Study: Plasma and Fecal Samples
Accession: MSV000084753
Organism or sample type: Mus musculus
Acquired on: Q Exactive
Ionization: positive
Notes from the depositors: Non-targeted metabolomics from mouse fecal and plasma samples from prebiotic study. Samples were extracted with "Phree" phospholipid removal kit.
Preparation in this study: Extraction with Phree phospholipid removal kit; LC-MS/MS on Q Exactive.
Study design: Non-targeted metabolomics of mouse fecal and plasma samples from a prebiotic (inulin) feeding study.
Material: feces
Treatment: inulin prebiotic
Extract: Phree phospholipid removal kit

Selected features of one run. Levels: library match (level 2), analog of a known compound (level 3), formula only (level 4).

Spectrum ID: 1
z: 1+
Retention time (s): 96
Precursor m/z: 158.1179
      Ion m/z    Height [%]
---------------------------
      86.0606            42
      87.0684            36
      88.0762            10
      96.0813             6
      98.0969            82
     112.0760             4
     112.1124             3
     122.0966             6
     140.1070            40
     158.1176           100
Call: Ion C8H16NO2+, likely [M+H]+ of C8H15NO2; structure open.
Peak assignments: 158.1176 precursor | 140.1070 C8H14NO+ | 122.0966 C8H12N+ | 112.0760 C6H10NO+ | 98.0969 C6H12N+ | 96.0813 C6H10N+ | 88.0762 C4H10NO+ | 86.0606 C4H8NO+

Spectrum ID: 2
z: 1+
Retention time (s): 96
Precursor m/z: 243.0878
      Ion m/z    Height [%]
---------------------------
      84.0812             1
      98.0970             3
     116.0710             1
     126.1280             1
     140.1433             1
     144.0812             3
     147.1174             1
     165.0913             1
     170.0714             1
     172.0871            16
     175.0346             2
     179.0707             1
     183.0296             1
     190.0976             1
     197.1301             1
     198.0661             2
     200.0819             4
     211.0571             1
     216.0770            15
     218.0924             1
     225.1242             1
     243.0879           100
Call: Tentative: lumichrome (C12H10N4O2, [M+H]+), Cc1cc2nc3[nH]c(=O)[nH]c(=O)c3nc2cc1C, or a close isomer.
Peak assignments: 243.0879 precursor | 216.0770 C11H10N3O2+ | 200.0819 C11H10N3O+ | 198.0661 C11H8N3O+ | 172.0871 C10H10N3+

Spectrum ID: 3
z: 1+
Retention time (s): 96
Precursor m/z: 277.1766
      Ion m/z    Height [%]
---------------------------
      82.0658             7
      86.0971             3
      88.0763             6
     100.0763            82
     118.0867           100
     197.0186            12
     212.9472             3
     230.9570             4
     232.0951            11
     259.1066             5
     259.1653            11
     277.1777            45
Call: Ion C12H25N2O5+, likely [M+H]+ of C12H24N2O5; structure open.
Peak assignments: 277.1777 precursor | 259.1653 C12H23N2O4+ | 118.0867 C5H12NO2+ | 100.0763 C5H10NO+ | 88.0763 C4H10NO+ | 82.0658 C5H8N+

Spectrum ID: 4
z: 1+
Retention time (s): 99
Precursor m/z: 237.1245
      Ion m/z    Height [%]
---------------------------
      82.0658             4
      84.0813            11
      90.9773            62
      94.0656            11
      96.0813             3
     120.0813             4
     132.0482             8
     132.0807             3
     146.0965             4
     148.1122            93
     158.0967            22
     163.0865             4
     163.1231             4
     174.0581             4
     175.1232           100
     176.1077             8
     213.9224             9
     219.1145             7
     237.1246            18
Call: The ion is C12H17N2O3+.
Ranked candidates for C12H18N2O4 [M+H-H2O]+: pyrraline, NC(CCCCn1c(C=O)ccc1CO)C(=O)O, p=15% | something else, p=85%
Peak assignments: 237.1246 precursor | 219.1145 C12H15N2O2+ | 176.1077 C11H14NO+ | 175.1232 C11H15N2+ | 163.1231 C10H15N2+ | 158.0967 C11H12N+ | 148.1122 C10H14N+ | 120.0813 C8H10N+ | 94.0656 C6H8N+ | 84.0813 C5H10N+

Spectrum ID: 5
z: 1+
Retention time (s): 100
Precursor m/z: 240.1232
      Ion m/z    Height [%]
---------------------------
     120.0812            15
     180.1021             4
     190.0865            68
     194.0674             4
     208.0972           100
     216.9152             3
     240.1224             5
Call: Ion C12H18NO4+, likely [M+H]+ of C12H17NO4; structure open.
Peak assignments: 240.1224 precursor | 208.0972 C11H14NO3+ | 190.0865 C11H12NO2+ | 180.1021 C10H14NO2+ | 120.0812 C8H10N+

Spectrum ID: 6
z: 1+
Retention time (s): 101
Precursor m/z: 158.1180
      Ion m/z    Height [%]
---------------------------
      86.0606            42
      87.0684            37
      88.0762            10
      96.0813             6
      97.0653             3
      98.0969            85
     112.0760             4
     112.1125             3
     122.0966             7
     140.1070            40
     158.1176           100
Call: Ion C8H16NO2+, likely [M+H]+ of C8H15NO2; structure open.
Peak assignments: 158.1176 precursor | 140.1070 C8H14NO+ | 122.0966 C8H12N+ | 112.0760 C6H10NO+ | 98.0969 C6H12N+ | 96.0813 C6H10N+ | 88.0762 C4H10NO+ | 86.0606 C4H8NO+

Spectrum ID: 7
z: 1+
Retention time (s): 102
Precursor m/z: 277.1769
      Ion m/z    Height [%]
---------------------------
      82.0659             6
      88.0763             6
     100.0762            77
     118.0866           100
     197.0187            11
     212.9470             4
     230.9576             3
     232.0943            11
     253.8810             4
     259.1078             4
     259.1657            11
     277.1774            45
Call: Ion C12H25N2O5+, likely [M+H]+ of C12H24N2O5; structure open.
Peak assignments: 277.1774 precursor | 259.1657 C12H23N2O4+ | 118.0866 C5H12NO2+ | 100.0762 C5H10NO+ | 88.0763 C4H10NO+ | 82.0659 C5H8N+

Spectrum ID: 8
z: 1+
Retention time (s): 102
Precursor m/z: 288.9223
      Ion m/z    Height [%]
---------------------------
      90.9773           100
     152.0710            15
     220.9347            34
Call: No confident match or formula.

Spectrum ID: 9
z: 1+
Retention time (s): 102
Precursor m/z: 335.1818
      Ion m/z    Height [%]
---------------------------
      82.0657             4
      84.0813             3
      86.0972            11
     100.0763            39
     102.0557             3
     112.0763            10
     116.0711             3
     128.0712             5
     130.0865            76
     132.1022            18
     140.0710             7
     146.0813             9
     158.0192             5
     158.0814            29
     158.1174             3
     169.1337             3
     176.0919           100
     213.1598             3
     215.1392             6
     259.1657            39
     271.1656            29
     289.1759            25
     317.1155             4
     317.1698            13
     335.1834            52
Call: Ion C14H27N2O7+, likely [M+H]+ of C14H26N2O7; structure open. Class: Carboxylic acids and derivatives.
Peak assignments: 335.1834 precursor | 289.1759 C13H25N2O5+ | 271.1656 C13H23N2O4+ | 259.1657 C12H23N2O4+ | 215.1392 C10H19N2O3+ | 176.0919 C7H14NO4+ | 158.0814 C7H12NO3+ | 146.0813 C6H12NO3+ | 140.0710 C7H10NO2+ | 132.1022 C6H14NO2+ | 130.0865 C6H12NO2+ | 128.0712 C6H10NO2+ | 112.0763 C6H10NO+ | 100.0763 C5H10NO+ | 86.0972 C5H12N+

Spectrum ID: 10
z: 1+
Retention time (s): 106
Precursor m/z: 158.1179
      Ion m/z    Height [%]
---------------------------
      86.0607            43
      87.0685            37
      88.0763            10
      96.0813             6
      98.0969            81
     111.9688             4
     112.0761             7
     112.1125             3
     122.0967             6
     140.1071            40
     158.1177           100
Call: Ion C8H16NO2+, likely [M+H]+ of C8H15NO2; structure open.
Peak assignments: 158.1177 precursor | 140.1071 C8H14NO+ | 122.0967 C8H12N+ | 112.0761 C6H10NO+ | 98.0969 C6H12N+ | 96.0813 C6H10N+ | 88.0763 C4H10NO+ | 86.0607 C4H8NO+

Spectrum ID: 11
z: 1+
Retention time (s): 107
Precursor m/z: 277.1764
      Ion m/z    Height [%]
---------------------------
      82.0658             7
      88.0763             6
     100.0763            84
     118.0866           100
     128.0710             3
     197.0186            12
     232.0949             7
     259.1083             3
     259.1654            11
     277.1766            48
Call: Ion C12H25N2O5+, likely [M+H]+ of C12H24N2O5; structure open.
Peak assignments: 277.1766 precursor | 259.1654 C12H23N2O4+ | 118.0866 C5H12NO2+ | 100.0763 C5H10NO+ | 88.0763 C4H10NO+ | 82.0658 C5H8N+

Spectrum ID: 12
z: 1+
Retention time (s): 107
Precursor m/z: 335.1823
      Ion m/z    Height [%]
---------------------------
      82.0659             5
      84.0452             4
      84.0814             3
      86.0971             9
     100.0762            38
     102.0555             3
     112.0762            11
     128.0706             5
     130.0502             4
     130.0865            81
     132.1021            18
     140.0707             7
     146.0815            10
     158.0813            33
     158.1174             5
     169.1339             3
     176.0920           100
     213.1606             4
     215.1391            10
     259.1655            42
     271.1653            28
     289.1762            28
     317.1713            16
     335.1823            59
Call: Ion C14H27N2O7+, likely [M+H]+ of C14H26N2O7; structure open.
Peak assignments: 335.1823 precursor | 317.1713 C14H25N2O6+ | 289.1762 C13H25N2O5+ | 271.1653 C13H23N2O4+ | 259.1655 C12H23N2O4+ | 215.1391 C10H19N2O3+ | 176.0920 C7H14NO4+ | 158.1174 C8H16NO2+ | 158.0813 C7H12NO3+ | 146.0815 C6H12NO3+ | 140.0707 C7H10NO2+ | 132.1021 C6H14NO2+ | 130.0865 C6H12NO2+ | 130.0502 C5H8NO3+ | 128.0706 C6H10NO2+ | 112.0762 C6H10NO+ | 100.0762 C5H10NO+ | 86.0971 C5H12N+ | 82.0659 C5H8N+

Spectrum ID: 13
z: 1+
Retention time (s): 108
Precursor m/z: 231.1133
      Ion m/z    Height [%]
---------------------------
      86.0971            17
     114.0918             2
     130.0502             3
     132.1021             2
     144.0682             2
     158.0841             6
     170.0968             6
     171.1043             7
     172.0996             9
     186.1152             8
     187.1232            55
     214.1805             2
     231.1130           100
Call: The ion is C13H15N2O2+.
Peak assignments: 231.1130 precursor | 187.1232 C12H15N2+ | 186.1152 C12H14N2+• | 172.0996 C11H12N2+• | 171.1043 C12H13N+• | 170.0968 C12H12N+ | 158.0841 C10H10N2+•

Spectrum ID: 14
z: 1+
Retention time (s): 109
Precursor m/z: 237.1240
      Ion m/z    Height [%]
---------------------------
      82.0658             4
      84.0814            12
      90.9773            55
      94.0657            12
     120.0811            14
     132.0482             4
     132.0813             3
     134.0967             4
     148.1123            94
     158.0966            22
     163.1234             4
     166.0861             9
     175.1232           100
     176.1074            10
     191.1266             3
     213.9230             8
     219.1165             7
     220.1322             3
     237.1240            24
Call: The ion is C12H17N2O3+.
Ranked candidates for C12H18N2O4 [M+H-H2O]+: pyrraline, NC(CCCCn1c(C=O)ccc1CO)C(=O)O, p=15% | something else, p=85%
Peak assignments: 237.1240 precursor | 176.1074 C11H14NO+ | 175.1232 C11H15N2+ | 166.0861 C9H12NO2+ | 158.0966 C11H12N+ | 148.1123 C10H14N+ | 120.0811 C8H10N+ | 94.0657 C6H8N+ | 84.0814 C5H10N+ | 82.0658 C5H8N+

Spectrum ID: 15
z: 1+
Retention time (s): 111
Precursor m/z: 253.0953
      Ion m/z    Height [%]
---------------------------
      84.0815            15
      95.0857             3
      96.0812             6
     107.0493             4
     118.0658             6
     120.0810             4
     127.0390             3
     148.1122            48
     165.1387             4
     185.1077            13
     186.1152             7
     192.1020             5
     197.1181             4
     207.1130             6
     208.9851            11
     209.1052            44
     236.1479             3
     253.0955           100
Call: The ion is C13H14N2NaO2+. This ion alone may not settle the call.
Peak assignments: 253.0955 precursor | 209.1052 C12H14N2Na+ | 186.1152 C12H14N2+• | 185.1077 C12H13N2+ | 148.1122 C10H14N+ | 120.0810 C8H10N+ | 118.0658 C8H8N+ | 107.0493 C7H7O+ | 96.0812 C6H10N+ | 95.0857 C7H11+ | 84.0815 C5H10N+

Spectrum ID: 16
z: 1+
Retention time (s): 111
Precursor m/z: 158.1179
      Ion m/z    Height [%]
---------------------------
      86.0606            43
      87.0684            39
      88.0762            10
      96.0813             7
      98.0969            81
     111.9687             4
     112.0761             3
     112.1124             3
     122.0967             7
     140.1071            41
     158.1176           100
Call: Ion C8H16NO2+, likely [M+H]+ of C8H15NO2; structure open.
Peak assignments: 158.1176 precursor | 140.1071 C8H14NO+ | 122.0967 C8H12N+ | 98.0969 C6H12N+ | 96.0813 C6H10N+ | 88.0762 C4H10NO+ | 86.0606 C4H8NO+

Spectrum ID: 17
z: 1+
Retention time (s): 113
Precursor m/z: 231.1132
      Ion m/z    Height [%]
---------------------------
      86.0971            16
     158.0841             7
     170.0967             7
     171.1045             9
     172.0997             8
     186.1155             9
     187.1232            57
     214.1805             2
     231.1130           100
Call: The ion is C13H15N2O2+.
Peak assignments: 231.1130 precursor | 187.1232 C12H15N2+ | 186.1155 C12H14N2+• | 172.0997 C11H12N2+• | 171.1045 C12H13N+• | 170.0967 C12H12N+ | 158.0841 C10H10N2+•

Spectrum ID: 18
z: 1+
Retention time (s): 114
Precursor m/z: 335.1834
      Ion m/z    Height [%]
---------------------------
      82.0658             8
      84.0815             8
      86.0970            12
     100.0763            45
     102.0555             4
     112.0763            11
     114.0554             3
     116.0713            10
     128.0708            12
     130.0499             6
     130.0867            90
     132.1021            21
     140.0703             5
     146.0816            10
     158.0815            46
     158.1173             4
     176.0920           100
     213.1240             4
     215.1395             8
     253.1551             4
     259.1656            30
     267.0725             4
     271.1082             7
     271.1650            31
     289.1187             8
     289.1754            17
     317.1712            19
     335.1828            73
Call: Ion C14H27N2O7+, likely [M+H]+ of C14H26N2O7; structure open.
Peak assignments: 335.1828 precursor | 317.1712 C14H25N2O6+ | 289.1754 C13H25N2O5+ | 271.1650 C13H23N2O4+ | 259.1656 C12H23N2O4+ | 215.1395 C10H19N2O3+ | 213.1240 C10H17N2O3+ | 176.0920 C7H14NO4+ | 158.0815 C7H12NO3+ | 146.0816 C6H12NO3+ | 140.0703 C7H10NO2+ | 132.1021 C6H14NO2+ | 130.0867 C6H12NO2+ | 130.0499 C5H8NO3+ | 128.0708 C6H10NO2+ | 116.0713 C5H10NO2+ | 112.0763 C6H10NO+ | 100.0763 C5H10NO+ | 86.0970 C5H12N+ | 84.0815 C5H10N+ | 82.0658 C5H8N+

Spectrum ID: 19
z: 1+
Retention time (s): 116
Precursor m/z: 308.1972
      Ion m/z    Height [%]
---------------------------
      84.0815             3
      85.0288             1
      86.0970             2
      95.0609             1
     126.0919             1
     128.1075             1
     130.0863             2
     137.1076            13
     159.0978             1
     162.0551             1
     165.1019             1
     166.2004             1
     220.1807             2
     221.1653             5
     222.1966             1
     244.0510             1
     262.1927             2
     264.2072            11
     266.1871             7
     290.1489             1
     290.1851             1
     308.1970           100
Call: Ion C16H26N3O3+, likely [M+H]+ of C16H25N3O3; structure open.
Ranked candidates for C16H25N3O3 [M+H]+: CC(=O)NC(CCCCNCCCc1cccnc1)C(=O)O (in silico), p=15% | CC(=O)NC(CCCCN=c1cc(C)n(C)c(C)c1)C(=O)O (in silico), p=3% | something else, p=82%
Peak assignments: 308.1970 precursor | 266.1871 C14H24N3O2+ | 264.2072 C15H26N3O+ | 262.1927 C15H24N3O+ | 222.1966 C13H24N3+ | 221.1653 C13H21N2O+ | 220.1807 C13H22N3+ | 165.1019 C9H13N2O+ | 162.0551 C9H8NO2+ | 137.1076 C8H13N2+ | 130.0863 C6H12NO2+ | 128.1075 C7H14NO+ | 126.0919 C7H12NO+ | 95.0609 C5H7N2+ | 86.0970 C5H12N+ | 85.0288 C4H5O2+ | 84.0815 C5H10N+

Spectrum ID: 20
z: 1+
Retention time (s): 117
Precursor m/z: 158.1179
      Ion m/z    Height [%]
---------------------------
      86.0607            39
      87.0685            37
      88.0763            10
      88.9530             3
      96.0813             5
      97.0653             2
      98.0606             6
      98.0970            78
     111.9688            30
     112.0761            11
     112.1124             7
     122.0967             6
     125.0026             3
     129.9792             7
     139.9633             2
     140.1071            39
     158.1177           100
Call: Ion C8H16NO2+, likely [M+H]+ of C8H15NO2; structure open.
Peak assignments: 158.1177 precursor | 140.1071 C8H14NO+ | 122.0967 C8H12N+ | 112.1124 C7H14N+ | 112.0761 C6H10NO+ | 98.0970 C6H12N+ | 98.0606 C5H8NO+ | 96.0813 C6H10N+ | 88.0763 C4H10NO+ | 86.0607 C4H8NO+

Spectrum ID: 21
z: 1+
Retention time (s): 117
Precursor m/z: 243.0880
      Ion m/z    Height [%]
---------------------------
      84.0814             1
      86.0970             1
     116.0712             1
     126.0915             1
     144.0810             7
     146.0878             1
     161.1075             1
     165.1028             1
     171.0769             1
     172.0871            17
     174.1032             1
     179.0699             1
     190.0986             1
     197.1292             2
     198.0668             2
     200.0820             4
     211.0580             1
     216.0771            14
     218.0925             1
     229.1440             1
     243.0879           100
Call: Tentative: lumichrome (C12H10N4O2, [M+H]+), Cc1cc2nc3[nH]c(=O)[nH]c(=O)c3nc2cc1C, or a close isomer.
Peak assignments: 243.0879 precursor | 216.0771 C11H10N3O2+ | 200.0820 C11H10N3O+ | 198.0668 C11H8N3O+ | 172.0871 C10H10N3+

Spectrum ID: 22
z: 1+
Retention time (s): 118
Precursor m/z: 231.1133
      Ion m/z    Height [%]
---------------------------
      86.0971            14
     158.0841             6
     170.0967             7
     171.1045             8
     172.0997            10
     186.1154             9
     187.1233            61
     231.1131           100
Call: The ion is C13H15N2O2+.
Peak assignments: 231.1131 precursor | 187.1233 C12H15N2+ | 186.1154 C12H14N2+• | 172.0997 C11H12N2+• | 171.1045 C12H13N+• | 170.0967 C12H12N+ | 158.0841 C10H10N2+•
